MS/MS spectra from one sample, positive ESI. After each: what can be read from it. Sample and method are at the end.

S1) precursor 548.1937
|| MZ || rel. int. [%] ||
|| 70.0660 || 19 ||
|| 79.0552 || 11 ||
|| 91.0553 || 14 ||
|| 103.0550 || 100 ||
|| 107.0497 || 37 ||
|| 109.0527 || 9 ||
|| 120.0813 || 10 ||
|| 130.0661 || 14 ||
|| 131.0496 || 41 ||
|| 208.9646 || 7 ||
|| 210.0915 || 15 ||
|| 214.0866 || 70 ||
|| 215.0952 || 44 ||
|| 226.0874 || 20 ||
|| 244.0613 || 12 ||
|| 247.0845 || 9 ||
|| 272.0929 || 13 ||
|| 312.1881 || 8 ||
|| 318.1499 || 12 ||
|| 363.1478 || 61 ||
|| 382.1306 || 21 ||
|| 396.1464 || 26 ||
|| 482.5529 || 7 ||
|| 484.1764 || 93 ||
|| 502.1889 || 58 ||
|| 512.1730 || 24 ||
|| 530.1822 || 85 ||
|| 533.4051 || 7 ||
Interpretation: Fragments: 530.1822 C30H28NO8+, 484.1764 C29H26NO6+, 214.0866 C13H12NO2+, 103.0550 C8H7+. Ion formula probably C30H30NO9+. Confidence 0.88. Retention time: 475 s.

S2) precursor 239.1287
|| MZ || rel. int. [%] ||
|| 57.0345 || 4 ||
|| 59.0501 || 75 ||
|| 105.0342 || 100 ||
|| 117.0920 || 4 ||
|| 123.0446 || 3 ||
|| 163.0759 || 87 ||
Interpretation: Likely formula C13H18O4 ([M+H]+, ion C13H19O4+). Confidence 0.98. Retention time: 475 s.
Chance of each structure for C13H18O4 [M+H]+: 2-[2-(2-methoxyethoxy)ethoxy]-1-phenylethanone, COCCOCCOCC(=O)c1ccccc1 14% | 1-(2-hydroxypropoxy)propan-2-yl benzoate, CC(O)COCC(C)OC(=O)c1ccccc1 9% | other 77%

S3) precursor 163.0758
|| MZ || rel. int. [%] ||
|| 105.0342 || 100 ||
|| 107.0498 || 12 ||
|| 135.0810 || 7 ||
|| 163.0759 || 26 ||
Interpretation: Fragment formulas: 135.0810 C9H11O+, 107.0498 C7H7O+, 105.0342 C7H5O+. Ion formula C10H11O2+; adduct and structure open. Possibly formed in the source. Confidence 1.00. Retention time: 476 s.

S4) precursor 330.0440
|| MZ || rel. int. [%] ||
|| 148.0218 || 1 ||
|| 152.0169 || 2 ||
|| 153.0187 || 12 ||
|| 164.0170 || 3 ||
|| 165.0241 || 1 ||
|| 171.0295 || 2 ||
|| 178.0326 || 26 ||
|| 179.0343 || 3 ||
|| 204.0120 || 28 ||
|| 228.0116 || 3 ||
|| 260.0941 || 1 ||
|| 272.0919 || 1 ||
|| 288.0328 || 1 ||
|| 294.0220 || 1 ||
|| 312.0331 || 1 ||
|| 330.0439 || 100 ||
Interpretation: Fragments: 204.0120 C10H6NO2S+, 178.0326 C9H8NOS+, 153.0187 C7H5O4+. Likely formula C16H11NO5S ([M+H]+, ion C16H12NO5S+). Confidence 0.99. Retention time: 482 s.

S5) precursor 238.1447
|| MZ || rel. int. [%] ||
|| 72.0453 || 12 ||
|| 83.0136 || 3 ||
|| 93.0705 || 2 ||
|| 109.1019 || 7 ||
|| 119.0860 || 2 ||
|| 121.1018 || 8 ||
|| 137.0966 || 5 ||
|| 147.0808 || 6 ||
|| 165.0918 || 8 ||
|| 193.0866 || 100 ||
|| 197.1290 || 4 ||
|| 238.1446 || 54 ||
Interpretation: Assigned ions: 193.0866 C11H13O3+, 165.0918 C10H13O2+, 147.0808 C10H11O+, 121.1018 C9H13+, 109.1019 C8H13+, 72.0453 C3H6NO+. Likely formula C13H19NO3 ([M+H]+, ion C13H20NO3+). Confidence 0.91. Retention time: 483 s.
Chance of each structure for C13H19NO3 [M+H]+: CC1=C(C(=O)N(C)C)C2(CCCCC2)OC1=O 11% | other 89%

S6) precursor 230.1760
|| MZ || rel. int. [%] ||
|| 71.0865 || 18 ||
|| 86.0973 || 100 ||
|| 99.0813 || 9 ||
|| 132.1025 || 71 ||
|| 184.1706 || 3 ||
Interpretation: Likely formula C12H23NO3 ([M+H]+, ion C12H24NO3+). Likely class: Carboxylic acids and derivatives. Confidence 0.98. Retention time: 487 s.

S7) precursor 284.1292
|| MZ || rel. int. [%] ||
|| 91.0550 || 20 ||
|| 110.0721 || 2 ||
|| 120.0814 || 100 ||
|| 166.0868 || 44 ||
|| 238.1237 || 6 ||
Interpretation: Peaks explained: 238.1237 C16H16NO+, 166.0868 C9H12NO2+, 120.0814 C8H10N+, 91.0550 C7H7+. Level 2: C17H17NO3 | [M+H]+ | O=C(Cc1ccccc1)NC(Cc1ccccc1)C(=O)O. (Carboxylic acids and derivatives). Retention time: 487 s.

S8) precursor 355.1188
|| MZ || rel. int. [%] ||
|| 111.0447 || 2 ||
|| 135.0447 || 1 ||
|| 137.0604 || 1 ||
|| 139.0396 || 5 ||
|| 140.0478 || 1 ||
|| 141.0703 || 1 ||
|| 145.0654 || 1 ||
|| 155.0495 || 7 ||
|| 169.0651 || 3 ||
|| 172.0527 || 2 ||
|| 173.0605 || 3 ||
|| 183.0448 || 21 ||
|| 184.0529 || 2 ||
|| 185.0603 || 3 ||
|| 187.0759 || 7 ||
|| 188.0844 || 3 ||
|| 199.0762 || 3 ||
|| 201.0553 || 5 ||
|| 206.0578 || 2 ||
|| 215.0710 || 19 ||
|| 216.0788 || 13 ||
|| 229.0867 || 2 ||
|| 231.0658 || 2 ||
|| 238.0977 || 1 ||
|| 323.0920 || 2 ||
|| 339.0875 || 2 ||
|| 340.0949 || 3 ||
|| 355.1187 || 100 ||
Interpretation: Fragments: 215.0710 C13H11O3+, 201.0553 C12H9O3+, 187.0759 C12H11O2+, 183.0448 C12H7O2+, 155.0495 C11H7O+, 139.0396 C7H7O3+. Likely formula C20H18O6 ([M+H]+, ion C20H19O6+). Confidence 0.94. Retention time: 488 s.

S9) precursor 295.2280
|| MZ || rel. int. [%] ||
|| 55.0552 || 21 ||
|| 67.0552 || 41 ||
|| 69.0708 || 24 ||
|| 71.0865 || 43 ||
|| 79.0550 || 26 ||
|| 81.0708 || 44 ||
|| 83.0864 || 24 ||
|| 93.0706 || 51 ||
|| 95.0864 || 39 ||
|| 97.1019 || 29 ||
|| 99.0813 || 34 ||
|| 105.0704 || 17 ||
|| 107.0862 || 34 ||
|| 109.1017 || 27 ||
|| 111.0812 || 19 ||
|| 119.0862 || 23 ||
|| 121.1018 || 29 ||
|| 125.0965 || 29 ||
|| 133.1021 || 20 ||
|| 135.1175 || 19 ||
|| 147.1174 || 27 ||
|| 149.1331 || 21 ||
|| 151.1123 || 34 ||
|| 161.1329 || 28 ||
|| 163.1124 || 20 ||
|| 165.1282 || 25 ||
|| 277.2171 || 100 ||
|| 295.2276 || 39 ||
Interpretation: Fragments: 277.2171 C18H29O2+, 93.0706 C7H9+. Ion formula C18H31O3+; adduct and structure open. Likely class: Fatty Acyls. Confidence 1.00. Retention time: 492 s.

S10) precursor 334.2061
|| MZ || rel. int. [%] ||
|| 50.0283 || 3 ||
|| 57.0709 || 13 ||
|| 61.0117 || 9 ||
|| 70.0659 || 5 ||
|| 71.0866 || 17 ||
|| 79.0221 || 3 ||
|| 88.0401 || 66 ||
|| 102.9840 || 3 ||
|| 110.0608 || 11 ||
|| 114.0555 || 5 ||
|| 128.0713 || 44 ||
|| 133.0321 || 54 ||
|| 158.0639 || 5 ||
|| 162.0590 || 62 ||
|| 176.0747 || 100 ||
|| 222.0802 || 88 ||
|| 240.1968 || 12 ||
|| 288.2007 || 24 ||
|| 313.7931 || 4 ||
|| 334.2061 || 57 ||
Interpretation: Fragments: 222.0802 C8H16NO4S+, 176.0747 C7H14NO2S+. Likely formula C16H31NO4S ([M+H]+, ion C16H32NO4S+). Likely class: Carboxylic acids and derivatives. Confidence 0.99. Retention time: 492 s.

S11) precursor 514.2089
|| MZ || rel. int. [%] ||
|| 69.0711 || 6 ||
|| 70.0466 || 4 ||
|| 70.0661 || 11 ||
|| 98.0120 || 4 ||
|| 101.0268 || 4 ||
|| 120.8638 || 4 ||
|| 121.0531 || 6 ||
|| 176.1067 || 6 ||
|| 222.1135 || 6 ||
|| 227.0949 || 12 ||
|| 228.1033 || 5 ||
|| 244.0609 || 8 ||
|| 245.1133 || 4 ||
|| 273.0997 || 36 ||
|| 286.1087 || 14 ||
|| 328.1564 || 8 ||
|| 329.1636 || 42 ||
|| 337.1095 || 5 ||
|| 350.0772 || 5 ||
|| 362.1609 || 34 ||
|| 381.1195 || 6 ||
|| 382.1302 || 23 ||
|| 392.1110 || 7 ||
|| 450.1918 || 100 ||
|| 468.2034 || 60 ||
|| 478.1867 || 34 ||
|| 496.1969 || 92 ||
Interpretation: Likely formula C27H31NO9 ([M+H]+, ion C27H32NO9+). Confidence 0.92. Retention time: 494 s.

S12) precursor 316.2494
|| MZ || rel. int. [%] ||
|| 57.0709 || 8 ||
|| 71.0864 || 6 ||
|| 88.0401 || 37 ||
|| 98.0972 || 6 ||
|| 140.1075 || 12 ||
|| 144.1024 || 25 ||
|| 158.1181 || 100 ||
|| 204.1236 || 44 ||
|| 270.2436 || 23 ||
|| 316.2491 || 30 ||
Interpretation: Ion formula C17H34NO4+; adduct and structure open. Likely class: Carboxylic acids and derivatives. Confidence 1.00. Retention time: 500 s.

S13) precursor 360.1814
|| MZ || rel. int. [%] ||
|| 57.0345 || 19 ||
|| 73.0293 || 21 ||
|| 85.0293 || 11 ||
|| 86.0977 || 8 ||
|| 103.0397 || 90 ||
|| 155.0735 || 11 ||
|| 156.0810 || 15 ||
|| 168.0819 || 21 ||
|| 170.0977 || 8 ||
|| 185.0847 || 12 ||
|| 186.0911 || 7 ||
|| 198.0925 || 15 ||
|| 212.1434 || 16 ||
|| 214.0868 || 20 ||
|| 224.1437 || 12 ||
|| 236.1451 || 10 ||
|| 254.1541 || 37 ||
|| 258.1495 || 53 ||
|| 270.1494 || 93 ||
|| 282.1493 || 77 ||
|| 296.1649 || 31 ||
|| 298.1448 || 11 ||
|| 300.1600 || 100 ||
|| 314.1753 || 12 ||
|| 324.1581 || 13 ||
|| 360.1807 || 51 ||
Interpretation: Peaks explained: 300.1600 C18H22NO3+, 282.1493 C18H20NO2+, 270.1494 C17H20NO2+, 258.1495 C16H20NO2+, 254.1541 C17H20NO+, 103.0397 C4H7O3+. Likely formula C20H25NO5 ([M+H]+, ion C20H26NO5+). Confidence 0.98. Retention time: 500 s.

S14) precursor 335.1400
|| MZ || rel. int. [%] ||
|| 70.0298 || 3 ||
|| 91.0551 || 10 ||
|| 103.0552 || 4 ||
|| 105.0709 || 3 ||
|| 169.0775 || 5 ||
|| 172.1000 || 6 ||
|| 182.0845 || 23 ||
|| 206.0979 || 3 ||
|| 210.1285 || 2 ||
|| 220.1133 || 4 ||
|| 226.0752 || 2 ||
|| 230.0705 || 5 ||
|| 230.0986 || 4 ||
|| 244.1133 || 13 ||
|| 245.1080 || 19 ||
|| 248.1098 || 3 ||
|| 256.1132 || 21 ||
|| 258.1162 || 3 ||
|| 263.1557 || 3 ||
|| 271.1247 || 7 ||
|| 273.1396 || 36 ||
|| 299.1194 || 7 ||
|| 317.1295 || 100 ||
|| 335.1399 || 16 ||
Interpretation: Fragments: 317.1295 C20H17N2O2+, 273.1396 C19H17N2+, 256.1132 C19H14N+, 245.1080 C17H13N2+, 244.1133 C18H14N+, 91.0551 C7H7+. Likely formula C20H18N2O3 ([M+H]+, ion C20H19N2O3+). Confidence 0.72. Retention time: 503 s.

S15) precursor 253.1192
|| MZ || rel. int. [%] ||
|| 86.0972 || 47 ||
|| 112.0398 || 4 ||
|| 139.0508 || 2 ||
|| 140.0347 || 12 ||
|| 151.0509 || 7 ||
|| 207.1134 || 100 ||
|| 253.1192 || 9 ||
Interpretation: Likely formula C12H16N2O4 ([M+H]+, ion C12H17N2O4+). Confidence 1.00. Retention time: 508 s.
Chance of each structure for C12H16N2O4 [M+H]+: CCC(C)C(NC(=O)c1ncccc1O)C(=O)O 16% | other 84%

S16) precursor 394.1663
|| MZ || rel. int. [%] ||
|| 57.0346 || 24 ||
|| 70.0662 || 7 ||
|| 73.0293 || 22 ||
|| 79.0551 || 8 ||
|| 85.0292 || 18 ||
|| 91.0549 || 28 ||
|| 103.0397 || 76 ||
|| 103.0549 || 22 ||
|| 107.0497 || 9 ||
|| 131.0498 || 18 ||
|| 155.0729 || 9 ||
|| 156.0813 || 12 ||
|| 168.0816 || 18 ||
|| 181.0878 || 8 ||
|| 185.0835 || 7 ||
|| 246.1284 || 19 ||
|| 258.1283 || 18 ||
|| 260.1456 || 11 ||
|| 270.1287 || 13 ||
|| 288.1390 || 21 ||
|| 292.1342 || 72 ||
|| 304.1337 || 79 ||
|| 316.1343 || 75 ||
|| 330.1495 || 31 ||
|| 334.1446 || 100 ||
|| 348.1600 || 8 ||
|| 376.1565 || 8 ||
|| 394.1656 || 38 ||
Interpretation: Main product ions: 334.1446 C21H20NO3+, 304.1337 C20H18NO2+. Ion formula C23H24NO5+; adduct and structure open. Confidence 0.98. Retention time: 509 s.

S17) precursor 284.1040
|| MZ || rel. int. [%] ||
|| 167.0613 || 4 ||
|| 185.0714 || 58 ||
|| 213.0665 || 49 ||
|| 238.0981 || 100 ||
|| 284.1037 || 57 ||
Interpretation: Likely formula C15H13N3O3 ([M+H]+, ion C15H14N3O3+). Confidence 1.00. Retention time: 516 s.
Chance of each structure for C15H13N3O3 [M+H]+: 2-(9H-pyrido[3,4-b]indole-3-carbonylamino)propanoic acid, CC(NC(=O)c1cc2c(cn1)[nH]c1ccccc12)C(=O)O 29% | CC(NC(=O)c1nccc2c1[nH]c1ccccc12)C(=O)O (in silico) 15% | other 56%

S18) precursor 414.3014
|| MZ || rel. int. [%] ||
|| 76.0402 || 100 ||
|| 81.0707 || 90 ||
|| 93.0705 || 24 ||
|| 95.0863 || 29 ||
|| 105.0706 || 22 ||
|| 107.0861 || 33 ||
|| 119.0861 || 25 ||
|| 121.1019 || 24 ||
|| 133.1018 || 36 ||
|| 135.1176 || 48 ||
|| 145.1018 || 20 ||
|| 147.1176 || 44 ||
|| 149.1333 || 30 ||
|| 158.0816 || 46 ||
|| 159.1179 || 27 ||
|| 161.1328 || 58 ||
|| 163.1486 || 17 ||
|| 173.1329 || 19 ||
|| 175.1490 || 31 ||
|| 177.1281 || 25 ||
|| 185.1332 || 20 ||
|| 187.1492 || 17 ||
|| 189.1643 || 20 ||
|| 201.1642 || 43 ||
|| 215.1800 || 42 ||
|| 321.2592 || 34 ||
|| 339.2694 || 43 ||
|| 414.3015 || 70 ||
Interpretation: Fragment formulas: 161.1328 C12H17+, 158.0816 C7H12NO3+, 147.1176 C11H15+, 135.1176 C10H15+, 81.0707 C6H9+, 76.0402 C2H6NO2+. Ion formula C26H40NO3+; adduct and structure open. Likely class: Steroids and steroid derivatives. Possibly formed in the source. Confidence 1.00. Retention time: 523 s.

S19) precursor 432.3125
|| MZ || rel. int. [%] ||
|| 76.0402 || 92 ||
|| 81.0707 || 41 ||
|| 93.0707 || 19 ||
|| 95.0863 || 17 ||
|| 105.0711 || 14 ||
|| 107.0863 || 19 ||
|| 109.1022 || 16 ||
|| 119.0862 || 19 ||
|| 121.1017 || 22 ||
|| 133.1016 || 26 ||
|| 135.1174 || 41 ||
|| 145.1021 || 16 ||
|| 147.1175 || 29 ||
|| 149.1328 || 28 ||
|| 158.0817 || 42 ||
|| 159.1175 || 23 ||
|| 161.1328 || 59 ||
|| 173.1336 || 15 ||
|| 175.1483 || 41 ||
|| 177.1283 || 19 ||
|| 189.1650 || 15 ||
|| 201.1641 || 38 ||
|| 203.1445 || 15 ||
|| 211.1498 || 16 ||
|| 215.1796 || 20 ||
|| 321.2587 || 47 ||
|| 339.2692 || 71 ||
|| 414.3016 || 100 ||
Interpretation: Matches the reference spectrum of Glycoursodeoxycholic acid. Formula C26H43NO5, ion [M+H-H2O]+, structure CC(CCC(=O)NCC(=O)O)C1CCC2C3C(O)CC4CC(O)CCC4(C)C3CCC12C. Retention time: 523 s.

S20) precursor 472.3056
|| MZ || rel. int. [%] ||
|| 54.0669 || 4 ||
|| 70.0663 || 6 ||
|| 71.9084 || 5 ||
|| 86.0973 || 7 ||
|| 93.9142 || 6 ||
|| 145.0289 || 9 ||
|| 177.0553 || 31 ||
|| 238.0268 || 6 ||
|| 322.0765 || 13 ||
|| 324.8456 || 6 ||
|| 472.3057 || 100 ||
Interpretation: Glycoursodeoxycholic acid, CC(CCC(=O)NCC(=O)O)C1CCC2C3C(O)CC4CC(O)CCC4(C)C3CCC12C or a close isomer (C26H43NO5, [M+Na]+). Likely class: Steroids and steroid derivatives. Another ion of the same compound would help confirm this. Confidence 0.93. Retention time: 524 s.

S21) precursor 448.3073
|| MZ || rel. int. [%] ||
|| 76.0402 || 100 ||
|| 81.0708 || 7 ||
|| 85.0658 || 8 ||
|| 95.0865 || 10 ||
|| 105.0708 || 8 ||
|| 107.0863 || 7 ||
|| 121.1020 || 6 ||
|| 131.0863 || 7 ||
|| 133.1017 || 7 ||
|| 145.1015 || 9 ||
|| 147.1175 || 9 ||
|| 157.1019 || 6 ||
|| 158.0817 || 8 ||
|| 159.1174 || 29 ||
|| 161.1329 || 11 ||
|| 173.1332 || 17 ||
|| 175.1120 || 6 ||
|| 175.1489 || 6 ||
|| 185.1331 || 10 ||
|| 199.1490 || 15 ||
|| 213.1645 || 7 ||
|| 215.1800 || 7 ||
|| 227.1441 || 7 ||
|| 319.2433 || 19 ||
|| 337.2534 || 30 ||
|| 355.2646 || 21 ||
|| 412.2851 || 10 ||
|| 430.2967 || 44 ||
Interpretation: Fragment formulas: 430.2967 C26H40NO4+, 337.2534 C24H33O+, 76.0402 C2H6NO2+. Likely formula C26H41NO5 ([M+H]+, ion C26H42NO5+). Confidence 0.97. Retention time: 532 s.
Chance of each structure for C26H41NO5 [M+H]+: 7-oxo-glycolithocholate, CC(CCC(=O)NCC(=O)O)C1CCC2C3C(=O)CC4CC(O)CCC4(C)C3CCC12C 18% | CC(CCC(=O)NCC(=O)O)C1CCC2C3CC(=O)C4CC(O)CCC4(C)C3CCC12C (in silico) 3% | other 79%

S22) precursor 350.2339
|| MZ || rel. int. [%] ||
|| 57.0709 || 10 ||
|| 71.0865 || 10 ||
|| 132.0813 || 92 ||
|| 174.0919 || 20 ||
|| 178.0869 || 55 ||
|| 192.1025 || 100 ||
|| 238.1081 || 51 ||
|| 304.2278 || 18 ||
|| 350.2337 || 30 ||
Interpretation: Likely formula C20H31NO4 ([M+H]+, ion C20H32NO4+). Likely class: Carboxylic acids and derivatives. Confidence 1.00. Retention time: 532 s.
Chance of each structure for C20H31NO4 [M+H]+: CCCCC(CC)COC(=O)CCNC(Cc1ccccc1)C(=O)O (in silico) 16% | other 84%

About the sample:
Mass spectrometer: Q Exactive
Preparation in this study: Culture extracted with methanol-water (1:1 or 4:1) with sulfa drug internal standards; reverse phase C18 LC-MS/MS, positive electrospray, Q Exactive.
Run type: medium control
Treatment: chemical mixture added
Extract: methanol-water 1:1
Method: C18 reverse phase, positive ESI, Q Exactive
Time: 18 h
Project: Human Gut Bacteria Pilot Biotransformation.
